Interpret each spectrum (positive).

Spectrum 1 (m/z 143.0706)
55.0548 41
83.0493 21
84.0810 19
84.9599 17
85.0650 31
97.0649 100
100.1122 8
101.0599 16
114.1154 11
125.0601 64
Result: Formula only (level 4): ion C7H11O3+; adduct uncertain. Retention 37 s.
Peak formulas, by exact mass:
  55.0548 = C4H7+
  83.0493 = C5H7O+
  85.0650 = C5H9O+
  97.0649 = C6H9O+
  101.0599 = C5H9O2+
  125.0601 = C7H9O2+

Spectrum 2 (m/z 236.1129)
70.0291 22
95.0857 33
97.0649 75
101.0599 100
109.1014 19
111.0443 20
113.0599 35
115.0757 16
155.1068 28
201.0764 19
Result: The ion is C9H18NO6+. Retention 86 s.
Peak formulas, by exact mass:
  95.0857 = C7H11+
  97.0649 = C6H9O+
  101.0599 = C5H9O2+
  109.1014 = C8H13+
  111.0443 = C6H7O2+
  113.0599 = C6H9O2+
  115.0757 = C6H11O2+
  201.0764 = C9H13O5+

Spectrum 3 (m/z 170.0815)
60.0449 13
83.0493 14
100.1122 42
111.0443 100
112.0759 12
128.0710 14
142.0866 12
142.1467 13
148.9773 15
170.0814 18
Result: The ion is C8H12NO3+. Retention 32 s.
Peak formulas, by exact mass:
  60.0449 = C2H6NO+
  83.0493 = C5H7O+
  111.0443 = C6H7O2+
  112.0759 = C6H10NO+
  128.0710 = C6H10NO2+
  142.0866 = C7H12NO2+
  170.0814 = precursor

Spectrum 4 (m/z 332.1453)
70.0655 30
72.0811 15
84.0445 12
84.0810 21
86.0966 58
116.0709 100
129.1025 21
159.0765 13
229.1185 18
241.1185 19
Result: Ion C13H22N3O7+, likely [M+H]+ of C13H21N3O7; structure open. Retention 25 s.
Peak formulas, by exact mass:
  70.0655 = C4H8N+
  72.0811 = C4H10N+
  84.0445 = C4H6NO+
  84.0810 = C5H10N+
  86.0966 = C5H12N+
  116.0709 = C5H10NO2+
  129.1025 = C6H13N2O+
  159.0765 = C6H11N2O3+
  229.1185 = C10H17N2O4+
  241.1185 = C11H17N2O4+

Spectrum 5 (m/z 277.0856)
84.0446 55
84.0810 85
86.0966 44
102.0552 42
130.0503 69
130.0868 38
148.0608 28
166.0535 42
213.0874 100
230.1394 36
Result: Ion C10H17N2O5S+, likely [M+H]+ of C10H16N2O5S; structure open. Likely class: Carboxylic acids and derivatives. Retention 22 s.
Peak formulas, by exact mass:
  84.0446 = C4H6NO+
  84.0810 = C5H10N+
  86.0966 = C5H12N+
  102.0552 = C4H8NO2+
  130.0503 = C5H8NO3+
  130.0868 = C6H12NO2+
  148.0608 = C5H10NO4+
  166.0535 = C5H12NO3S+
  213.0874 = C9H13N2O4+

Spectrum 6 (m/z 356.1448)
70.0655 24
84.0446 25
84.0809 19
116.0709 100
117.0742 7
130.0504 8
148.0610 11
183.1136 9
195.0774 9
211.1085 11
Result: The ion is C15H22N3O7+. Retention 71 s.
Ranked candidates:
  Glu-Glu-Pro, NC(CCC(=O)O)C(=O)NC(CCC(=O)O)C(=O)N1CCCC1C(=O)O as [M+H-H2O]+, p=0.18
  O=C(O)CCC(NC(=O)C1CCC(=O)N1)C(=O)N1CCCC1C(=O)O as [M+H]+ (in silico), p=0.13
  something else, p=0.69
Peak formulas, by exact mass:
  70.0655 = C4H8N+
  84.0446 = C4H6NO+
  84.0809 = C5H10N+
  116.0709 = C5H10NO2+
  130.0504 = C5H8NO3+
  148.0610 = C5H10NO4+
  183.1136 = C9H15N2O2+
  195.0774 = C9H11N2O3+
  211.1085 = C10H15N2O3+

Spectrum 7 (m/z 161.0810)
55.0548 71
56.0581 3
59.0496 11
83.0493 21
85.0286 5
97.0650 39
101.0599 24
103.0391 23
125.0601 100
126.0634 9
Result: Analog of adipic acid (O=C(O)CCCCC(=O)O); mass difference +14.0157, +CH2. Likely C7H12O4, observed as [M+H]+. Treat the relationship as a lead only. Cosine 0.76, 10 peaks. Retention 37 s.
Peak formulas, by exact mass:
  55.0548 = C4H7+
  59.0496 = C3H7O+
  83.0493 = C5H7O+
  85.0286 = C4H5O2+
  97.0650 = C6H9O+
  101.0599 = C5H9O2+
  125.0601 = C7H9O2+

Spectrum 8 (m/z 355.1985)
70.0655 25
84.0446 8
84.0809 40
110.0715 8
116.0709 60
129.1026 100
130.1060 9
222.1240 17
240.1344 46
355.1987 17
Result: Ion C16H27N4O5+, likely [M+H]+ of C16H26N4O5; structure open. Retention 31 s.
Ranked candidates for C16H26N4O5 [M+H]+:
  NCCCCC(NC(=O)C1CCC(=O)N1)C(=O)N1CCCC1C(=O)O (in silico), p=0.21
  something else, p=0.79
Peak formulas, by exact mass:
  70.0655 = C4H8N+
  84.0446 = C4H6NO+
  84.0809 = C5H10N+
  110.0715 = C5H8N3+
  116.0709 = C5H10NO2+
  129.1026 = C6H13N2O+
  222.1240 = C11H16N3O2+
  240.1344 = C11H18N3O3+
  355.1987 = precursor

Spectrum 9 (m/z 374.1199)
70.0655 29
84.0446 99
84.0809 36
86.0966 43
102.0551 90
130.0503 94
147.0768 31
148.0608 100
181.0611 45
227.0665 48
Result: Ion C14H20N3O9+, likely [M+H]+ of C14H19N3O9; structure open. Retention 25 s.
Ranked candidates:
  O=C(O)CCC(NC(=O)C(CC(=O)O)NC(=O)C1CCC(=O)N1)C(=O)O as [M+H]+ (in silico), p=0.13
  Glu-Asp-Glu, NC(CCC(=O)O)C(=O)NC(CC(=O)O)C(=O)NC(CCC(=O)O)C(=O)O as [M+H-H2O]+, p=0.07
  something else, p=0.80
Peak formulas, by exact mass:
  70.0655 = C4H8N+
  84.0446 = C4H6NO+
  84.0809 = C5H10N+
  86.0966 = C5H12N+
  102.0551 = C4H8NO2+
  130.0503 = C5H8NO3+
  147.0768 = C5H11N2O3+
  148.0608 = C5H10NO4+
  181.0611 = C8H9N2O3+
  227.0665 = C9H11N2O5+

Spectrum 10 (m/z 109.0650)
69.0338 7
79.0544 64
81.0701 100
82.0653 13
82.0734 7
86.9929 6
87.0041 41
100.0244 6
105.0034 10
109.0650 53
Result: The ion is C7H9O+. This ion alone may not settle the call. Retention 83 s.
Peak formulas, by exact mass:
  69.0338 = C4H5O+
  79.0544 = C6H7+
  81.0701 = C6H9+
  109.0650 = precursor

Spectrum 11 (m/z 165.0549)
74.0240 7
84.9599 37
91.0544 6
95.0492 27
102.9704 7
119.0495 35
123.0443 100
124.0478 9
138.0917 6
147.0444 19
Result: The ion is C9H9O3+. Retention 24 s.
Peak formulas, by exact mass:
  91.0544 = C7H7+
  95.0492 = C6H7O+
  119.0495 = C8H7O+
  123.0443 = C7H7O2+
  147.0444 = C9H7O2+

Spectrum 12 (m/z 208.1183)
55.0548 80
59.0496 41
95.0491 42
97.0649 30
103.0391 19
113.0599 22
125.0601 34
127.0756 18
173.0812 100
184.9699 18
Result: Ion C8H18NO5+, likely [M+NH4]+ of C8H14O5; structure open. Retention 95 s.
Peak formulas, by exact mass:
  55.0548 = C4H7+
  59.0496 = C3H7O+
  95.0491 = C6H7O+
  97.0649 = C6H9O+
  103.0391 = C4H7O3+
  113.0599 = C6H9O2+
  125.0601 = C7H9O2+
  127.0756 = C7H11O2+
  173.0812 = C8H13O4+

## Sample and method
Sample origin: Mus musculus
MS platform: Q Exactive
Study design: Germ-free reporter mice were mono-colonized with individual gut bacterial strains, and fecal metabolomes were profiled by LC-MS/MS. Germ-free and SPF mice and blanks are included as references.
Run details: material: feces; treatment: mono-colonized with Prevotella copri
Study: Mono-Colonized GF Reporter Mice
MassIVE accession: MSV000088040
